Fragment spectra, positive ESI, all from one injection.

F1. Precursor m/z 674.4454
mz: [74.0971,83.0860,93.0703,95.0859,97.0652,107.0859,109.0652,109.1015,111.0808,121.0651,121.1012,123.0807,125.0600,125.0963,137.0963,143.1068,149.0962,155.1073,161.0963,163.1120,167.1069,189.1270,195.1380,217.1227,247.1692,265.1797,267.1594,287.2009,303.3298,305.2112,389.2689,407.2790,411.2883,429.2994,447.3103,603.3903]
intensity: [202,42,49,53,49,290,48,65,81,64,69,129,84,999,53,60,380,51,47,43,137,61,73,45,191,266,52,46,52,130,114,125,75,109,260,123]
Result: Ion formula C35H64NO11+; adduct and structure open. Class: Fatty Acyls. Confidence 1.00. RT = 10.9 min.
Peak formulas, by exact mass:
  83.0860: C6H11+
  93.0703: C7H9+
  95.0859: C7H11+
  97.0652: C6H9O+
  107.0859: C8H11+
  109.0652: C7H9O+
  109.1015: C8H13+
  111.0808: C7H11O+
  121.0651: C8H9O+
  121.1012: C9H13+
  123.0807: C8H11O+
  125.0600: C7H9O2+
  125.0963: C8H13O+
  137.0963: C9H13O+
  143.1068: C8H15O2+
  149.0962: C10H13O+
  155.1073: C9H15O2+
  161.0963: C11H13O+
  163.1120: C11H15O+
  167.1069: C10H15O2+
  189.1270: C13H17O+
  195.1380: C12H19O2+
  217.1227: C14H17O2+
  247.1692: C16H23O2+
  265.1797: C16H25O3+
  267.1594: C15H23O4+
  287.2009: C19H27O2+
  305.2112: C19H29O3+
  407.2790: C24H39O5+
  603.3903: C35H55O8+

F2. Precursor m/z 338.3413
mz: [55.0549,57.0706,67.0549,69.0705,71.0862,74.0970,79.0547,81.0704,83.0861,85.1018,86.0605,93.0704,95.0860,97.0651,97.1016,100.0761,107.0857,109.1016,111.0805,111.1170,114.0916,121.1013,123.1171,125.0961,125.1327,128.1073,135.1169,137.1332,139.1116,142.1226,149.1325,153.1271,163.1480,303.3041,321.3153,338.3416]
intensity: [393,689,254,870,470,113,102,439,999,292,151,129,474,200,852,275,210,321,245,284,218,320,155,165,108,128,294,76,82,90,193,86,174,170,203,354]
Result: [M+H]+ of FA 22:1 amide, C22H43NO; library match, given at the level the spectrum supports. The chain is known only by its carbons and double bonds. Belongs to fatty acid amide. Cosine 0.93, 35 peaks. RT = 11.1 min.
Peak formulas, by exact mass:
  55.0549: C4H7+
  57.0706: C4H9+
  67.0549: C5H7+
  69.0705: C5H9+
  71.0862: C5H11+
  79.0547: C6H7+
  81.0704: C6H9+
  83.0861: C6H11+
  85.1018: C6H13+
  86.0605: C4H8NO+
  93.0704: C7H9+
  95.0860: C7H11+
  97.0651: C6H9O+
  97.1016: C7H13+
  100.0761: C5H10NO+
  107.0857: C8H11+
  109.1016: C8H13+
  111.0805: C7H11O+
  111.1170: C8H15+
  114.0916: C6H12NO+
  121.1013: C9H13+
  123.1171: C9H15+
  125.0961: C8H13O+
  125.1327: C9H17+
  128.1073: C7H14NO+
  135.1169: C10H15+
  137.1332: C10H17+
  139.1116: C9H15O+
  142.1226: C8H16NO+
  149.1325: C11H17+
  163.1480: C12H19+
  303.3041: C22H39+
  321.3153: C22H41O+
  338.3416: precursor

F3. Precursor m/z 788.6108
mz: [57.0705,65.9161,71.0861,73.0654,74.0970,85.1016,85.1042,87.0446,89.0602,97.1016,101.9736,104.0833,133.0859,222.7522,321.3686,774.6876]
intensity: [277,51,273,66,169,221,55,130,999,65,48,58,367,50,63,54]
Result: Ion C40H86NO13+, likely [M+NH4]+ of C40H82O13; structure open. Confidence 0.96. RT = 11.3 min.
Peak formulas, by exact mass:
  57.0705: C4H9+
  71.0861: C5H11+
  73.0654: C4H9O+
  85.1016: C6H13+
  87.0446: C4H7O2+
  89.0602: C4H9O2+
  97.1016: C7H13+
  133.0859: C6H13O3+
Chance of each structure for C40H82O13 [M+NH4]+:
  CCCCCCCCCCCCCCCCOCCOCCOCCOCCOCCOCCOCCOCCOCCOCCOCCOCCO, p=0.48
  CCCCCCCCCCCCC(CC)COCCOCCOCCOCCOCCOCCOCCOCCOCCOCCOCCOCCO, p=0.03
  none of these, p=0.49

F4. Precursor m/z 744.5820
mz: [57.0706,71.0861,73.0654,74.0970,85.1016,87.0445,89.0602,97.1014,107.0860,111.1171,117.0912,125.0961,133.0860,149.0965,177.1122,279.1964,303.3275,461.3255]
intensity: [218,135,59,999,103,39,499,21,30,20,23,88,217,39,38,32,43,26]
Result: Ion formula C38H82NO12+; adduct and structure open. Class: Organooxygen compounds. Confidence 0.92. RT = 11.3 min.
Peak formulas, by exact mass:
  57.0706: C4H9+
  71.0861: C5H11+
  73.0654: C4H9O+
  85.1016: C6H13+
  89.0602: C4H9O2+
  125.0961: C8H13O+
  133.0860: C6H13O3+

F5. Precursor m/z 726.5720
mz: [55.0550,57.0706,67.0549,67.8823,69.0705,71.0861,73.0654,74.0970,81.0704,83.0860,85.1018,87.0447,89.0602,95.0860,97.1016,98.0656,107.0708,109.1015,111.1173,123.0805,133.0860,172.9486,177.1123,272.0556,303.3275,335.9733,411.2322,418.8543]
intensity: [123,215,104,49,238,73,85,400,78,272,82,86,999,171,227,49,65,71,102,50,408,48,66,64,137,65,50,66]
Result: Ion formula C38H80NO11+; adduct and structure open. Class: Organooxygen compounds. Confidence 0.99. RT = 11.4 min.
Peak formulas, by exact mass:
  55.0550: C4H7+
  57.0706: C4H9+
  67.0549: C5H7+
  69.0705: C5H9+
  71.0861: C5H11+
  73.0654: C4H9O+
  81.0704: C6H9+
  83.0860: C6H11+
  85.1018: C6H13+
  87.0447: C4H7O2+
  95.0860: C7H11+
  97.1016: C7H13+
  107.0708: C4H11O3+
  109.1015: C8H13+
  111.1173: C8H15+
  123.0805: C8H11O+

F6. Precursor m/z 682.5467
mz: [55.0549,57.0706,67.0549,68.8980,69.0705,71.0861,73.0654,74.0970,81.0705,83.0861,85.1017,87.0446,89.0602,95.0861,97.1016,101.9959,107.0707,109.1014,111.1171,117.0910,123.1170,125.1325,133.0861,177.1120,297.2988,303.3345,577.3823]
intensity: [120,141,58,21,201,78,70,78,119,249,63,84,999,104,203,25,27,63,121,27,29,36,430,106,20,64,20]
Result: Ion C36H76NO10+, likely [M+NH4]+ of C36H72O10; structure open. Class: Organooxygen compounds. Confidence 0.91. RT = 11.4 min.
Peak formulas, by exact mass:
  55.0549: C4H7+
  57.0706: C4H9+
  67.0549: C5H7+
  69.0705: C5H9+
  71.0861: C5H11+
  73.0654: C4H9O+
  81.0705: C6H9+
  83.0861: C6H11+
  85.1017: C6H13+
  87.0446: C4H7O2+
  95.0861: C7H11+
  97.1016: C7H13+
  109.1014: C8H13+
  111.1171: C8H15+
Chance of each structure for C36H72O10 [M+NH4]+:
  CCCCCCCCC=CCCCCCCCCOCCOCCOCCOCCOCCOCCOCCOCCOCCO, p=0.49
  none of these, p=0.51

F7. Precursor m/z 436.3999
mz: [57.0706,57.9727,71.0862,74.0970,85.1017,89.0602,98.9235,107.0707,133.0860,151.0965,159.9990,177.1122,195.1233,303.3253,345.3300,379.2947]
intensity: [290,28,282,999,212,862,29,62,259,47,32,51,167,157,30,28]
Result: Ion formula C24H54NO5+; adduct and structure open. Class: Organooxygen compounds. Confidence 0.99. RT = 11.4 min.
Peak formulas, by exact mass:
  57.0706: C4H9+
  71.0862: C5H11+
  85.1017: C6H13+
  107.0707: C4H11O3+
  151.0965: C6H15O4+
  195.1233: C8H19O5+

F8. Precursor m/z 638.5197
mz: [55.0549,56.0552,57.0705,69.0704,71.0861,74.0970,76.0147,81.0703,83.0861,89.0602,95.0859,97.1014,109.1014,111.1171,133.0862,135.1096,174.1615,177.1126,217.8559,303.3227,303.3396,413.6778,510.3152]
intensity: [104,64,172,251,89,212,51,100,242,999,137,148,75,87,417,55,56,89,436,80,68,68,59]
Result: Ion formula C34H72NO9+; adduct and structure open. Confidence 0.97. RT = 11.4 min.
Peak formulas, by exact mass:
  55.0549: C4H7+
  57.0705: C4H9+
  69.0704: C5H9+
  71.0861: C5H11+
  81.0703: C6H9+
  83.0861: C6H11+
  95.0859: C7H11+
  97.1014: C7H13+
  109.1014: C8H13+
  111.1171: C8H15+

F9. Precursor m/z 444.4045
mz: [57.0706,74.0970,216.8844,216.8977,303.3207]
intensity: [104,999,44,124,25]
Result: Ion formula C26H54NO4+; adduct and structure open. This ion alone may not settle the call. Confidence 0.92. RT = 11.4 min.
Peak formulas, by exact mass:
  57.0706: C4H9+
  74.0970: C4H12N+

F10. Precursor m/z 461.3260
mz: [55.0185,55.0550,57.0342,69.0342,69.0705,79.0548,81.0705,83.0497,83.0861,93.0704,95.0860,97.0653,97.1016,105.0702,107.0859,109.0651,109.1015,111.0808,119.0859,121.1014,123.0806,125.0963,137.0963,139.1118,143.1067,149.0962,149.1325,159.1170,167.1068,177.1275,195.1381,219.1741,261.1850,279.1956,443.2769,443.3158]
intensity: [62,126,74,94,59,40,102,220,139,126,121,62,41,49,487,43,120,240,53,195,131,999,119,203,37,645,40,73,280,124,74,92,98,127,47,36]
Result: Tentative composition C28H45O5+. Confidence 0.78. RT = 11.5 min.
Peak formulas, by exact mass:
  55.0185: C3H3O+
  55.0550: C4H7+
  57.0342: C3H5O+
  69.0342: C4H5O+
  69.0705: C5H9+
  81.0705: C6H9+
  83.0497: C5H7O+
  83.0861: C6H11+
  93.0704: C7H9+
  95.0860: C7H11+
  97.0653: C6H9O+
  97.1016: C7H13+
  105.0702: C8H9+
  107.0859: C8H11+
  109.0651: C7H9O+
  109.1015: C8H13+
  111.0808: C7H11O+
  119.0859: C9H11+
  121.1014: C9H13+
  123.0806: C8H11O+
  125.0963: C8H13O+
  137.0963: C9H13O+
  139.1118: C9H15O+
  149.0962: C10H13O+
  149.1325: C11H17+
  159.1170: C12H15+
  167.1068: C10H15O2+
  177.1275: C12H17O+
  195.1381: C12H19O2+
  219.1741: C15H23O+
  261.1850: C17H25O2+
  279.1956: C17H27O3+

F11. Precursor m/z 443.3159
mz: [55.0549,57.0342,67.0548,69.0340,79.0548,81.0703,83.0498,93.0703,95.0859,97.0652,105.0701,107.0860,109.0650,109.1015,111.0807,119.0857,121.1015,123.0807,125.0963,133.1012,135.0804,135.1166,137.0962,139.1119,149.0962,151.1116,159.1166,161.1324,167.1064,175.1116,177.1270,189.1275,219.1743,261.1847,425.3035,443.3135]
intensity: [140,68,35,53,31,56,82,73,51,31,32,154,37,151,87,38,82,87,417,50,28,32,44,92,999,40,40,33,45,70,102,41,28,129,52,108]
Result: Ion formula C28H43O4+; adduct and structure open. Confidence 0.92. RT = 11.5 min.
Peak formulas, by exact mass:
  55.0549: C4H7+
  57.0342: C3H5O+
  69.0340: C4H5O+
  81.0703: C6H9+
  83.0498: C5H7O+
  93.0703: C7H9+
  95.0859: C7H11+
  107.0860: C8H11+
  109.1015: C8H13+
  111.0807: C7H11O+
  121.1015: C9H13+
  123.0807: C8H11O+
  125.0963: C8H13O+
  133.1012: C10H13+
  137.0962: C9H13O+
  139.1119: C9H15O+
  149.0962: C10H13O+
  151.1116: C10H15O+
  167.1064: C10H15O2+
  175.1116: C12H15O+
  177.1270: C12H17O+
  189.1275: C13H17O+
  261.1847: C17H25O2+
  443.3135: precursor

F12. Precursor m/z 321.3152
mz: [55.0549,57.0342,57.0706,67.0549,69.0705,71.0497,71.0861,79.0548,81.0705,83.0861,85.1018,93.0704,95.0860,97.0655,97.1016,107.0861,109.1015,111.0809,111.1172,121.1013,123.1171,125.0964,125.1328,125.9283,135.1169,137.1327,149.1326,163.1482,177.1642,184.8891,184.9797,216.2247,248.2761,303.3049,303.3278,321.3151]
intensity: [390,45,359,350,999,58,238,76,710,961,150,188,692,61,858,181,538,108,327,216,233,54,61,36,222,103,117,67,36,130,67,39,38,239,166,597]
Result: Ion formula C22H41O+; adduct and structure open. Confidence 1.00. RT = 11.8 min.
Peak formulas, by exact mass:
  55.0549: C4H7+
  57.0342: C3H5O+
  57.0706: C4H9+
  67.0549: C5H7+
  69.0705: C5H9+
  71.0497: C4H7O+
  71.0861: C5H11+
  79.0548: C6H7+
  81.0705: C6H9+
  83.0861: C6H11+
  85.1018: C6H13+
  93.0704: C7H9+
  95.0860: C7H11+
  97.0655: C6H9O+
  97.1016: C7H13+
  107.0861: C8H11+
  109.1015: C8H13+
  111.0809: C7H11O+
  111.1172: C8H15+
  121.1013: C9H13+
  123.1171: C9H15+
  125.0964: C8H13O+
  125.1328: C9H17+
  135.1169: C10H15+
  137.1327: C10H17+
  149.1326: C11H17+
  163.1482: C12H19+
  303.3049: C22H39+
  321.3151: precursor

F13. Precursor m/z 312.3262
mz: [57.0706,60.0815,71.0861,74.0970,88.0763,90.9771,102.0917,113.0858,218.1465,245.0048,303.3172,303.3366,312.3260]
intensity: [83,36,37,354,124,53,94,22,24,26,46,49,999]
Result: Ion C20H42NO+, likely [M+H]+ of C20H41NO; structure open. Class: Fatty Acyls. Confidence 0.97. RT = 11.8 min.
Peak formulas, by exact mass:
  57.0706: C4H9+
  60.0815: C3H10N+
  71.0861: C5H11+
  74.0970: C4H12N+
  88.0763: C4H10NO+
  102.0917: C5H12NO+
  312.3260: precursor

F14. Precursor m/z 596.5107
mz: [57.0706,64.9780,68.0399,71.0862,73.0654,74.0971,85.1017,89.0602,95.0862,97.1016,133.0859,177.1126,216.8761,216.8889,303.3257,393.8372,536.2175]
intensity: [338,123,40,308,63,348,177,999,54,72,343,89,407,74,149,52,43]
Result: Ion formula C32H70NO8+; adduct and structure open. Confidence 1.00. RT = 12.0 min.
Peak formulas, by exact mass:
  57.0706: C4H9+
  71.0862: C5H11+
  73.0654: C4H9O+
  85.1017: C6H13+
  95.0862: C7H11+
  97.1016: C7H13+

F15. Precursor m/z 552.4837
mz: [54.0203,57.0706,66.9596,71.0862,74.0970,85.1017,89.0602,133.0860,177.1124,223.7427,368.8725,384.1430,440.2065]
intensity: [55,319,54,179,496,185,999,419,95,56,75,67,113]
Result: Ion formula C30H66NO7+; adduct and structure open. Class: Organooxygen compounds. Confidence 0.95. RT = 12.0 min.
Peak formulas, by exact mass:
  57.0706: C4H9+
  71.0862: C5H11+
  85.1017: C6H13+

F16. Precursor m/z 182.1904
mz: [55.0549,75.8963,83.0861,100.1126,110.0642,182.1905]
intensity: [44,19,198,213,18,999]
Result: Ion formula C12H24N+; adduct and structure open. Confidence 1.00. RT = 13.9 min.
Peak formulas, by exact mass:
  55.0549: C4H7+
  83.0861: C6H11+
  100.1126: C6H14N+
  182.1905: precursor

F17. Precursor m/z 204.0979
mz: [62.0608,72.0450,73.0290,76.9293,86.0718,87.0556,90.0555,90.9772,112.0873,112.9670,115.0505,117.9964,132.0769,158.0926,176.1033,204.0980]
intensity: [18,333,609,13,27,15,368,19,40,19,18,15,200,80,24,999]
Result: Tentative composition C7H14N3O4+. Confidence 0.82. RT = 13.9 min.
Peak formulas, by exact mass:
  72.0450: C3H6NO+
  73.0290: C3H5O2+
  86.0718: C3H8N3+
  90.0555: C3H8NO2+
  112.0873: C5H10N3+
  132.0769: C4H10N3O2+
  158.0926: C6H12N3O2+
  204.0980: precursor

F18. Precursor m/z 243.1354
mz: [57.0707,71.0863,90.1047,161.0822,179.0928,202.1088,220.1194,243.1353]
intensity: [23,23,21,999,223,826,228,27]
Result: Ion formula C12H15N6+; adduct and structure open. This ion alone may not settle the call. Confidence 0.97. RT = 14.7 min.
Peak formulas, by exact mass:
  161.0822: C8H9N4+
  202.1088: C10H12N5+
  243.1353: precursor

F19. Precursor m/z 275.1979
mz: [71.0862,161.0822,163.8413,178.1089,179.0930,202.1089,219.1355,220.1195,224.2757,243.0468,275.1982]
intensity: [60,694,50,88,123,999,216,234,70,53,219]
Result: Ion formula C14H23N6+; adduct and structure open. This ion alone may not settle the call. Confidence 0.93. RT = 14.7 min.
Peak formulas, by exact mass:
  71.0862: C5H11+
  161.0822: C8H9N4+
  178.1089: C8H12N5+
  202.1089: C10H12N5+
  219.1355: C10H15N6+
  275.1982: precursor

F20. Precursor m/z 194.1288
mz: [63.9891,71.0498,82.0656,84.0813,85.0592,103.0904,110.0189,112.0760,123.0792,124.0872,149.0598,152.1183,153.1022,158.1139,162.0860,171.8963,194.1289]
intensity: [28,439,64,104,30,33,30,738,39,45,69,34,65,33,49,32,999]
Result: Ion formula C10H16N3O+; adduct and structure open. Confidence 0.99. RT = 14.9 min.
Peak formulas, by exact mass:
  71.0498: C4H7O+
  82.0656: C5H8N+
  84.0813: C5H10N+
  112.0760: C6H10NO+
  124.0872: C6H10N3+
  152.1183: C8H14N3+
  153.1022: C8H13N2O+
  194.1289: precursor

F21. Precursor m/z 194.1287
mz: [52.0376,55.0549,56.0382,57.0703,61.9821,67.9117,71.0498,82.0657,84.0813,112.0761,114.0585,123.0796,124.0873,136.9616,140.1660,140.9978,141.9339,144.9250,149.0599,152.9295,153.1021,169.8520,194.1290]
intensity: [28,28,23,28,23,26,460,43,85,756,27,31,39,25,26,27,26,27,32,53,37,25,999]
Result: Ion formula C10H16N3O+; adduct and structure open. Confidence 0.99. RT = 15.6 min.
Peak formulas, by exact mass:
  71.0498: C4H7O+
  82.0657: C5H8N+
  84.0813: C5H10N+
  112.0761: C6H10NO+
  124.0873: C6H10N3+
  153.1021: C8H13N2O+
  194.1290: precursor

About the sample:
Acquired on: Q Exactive HF
Preparation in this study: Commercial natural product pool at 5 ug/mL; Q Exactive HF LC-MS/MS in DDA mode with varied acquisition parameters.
Material: commercial natural products pool
Dose: 5 ug/mL
Method: DDA, MS2 resolution 30K
Project: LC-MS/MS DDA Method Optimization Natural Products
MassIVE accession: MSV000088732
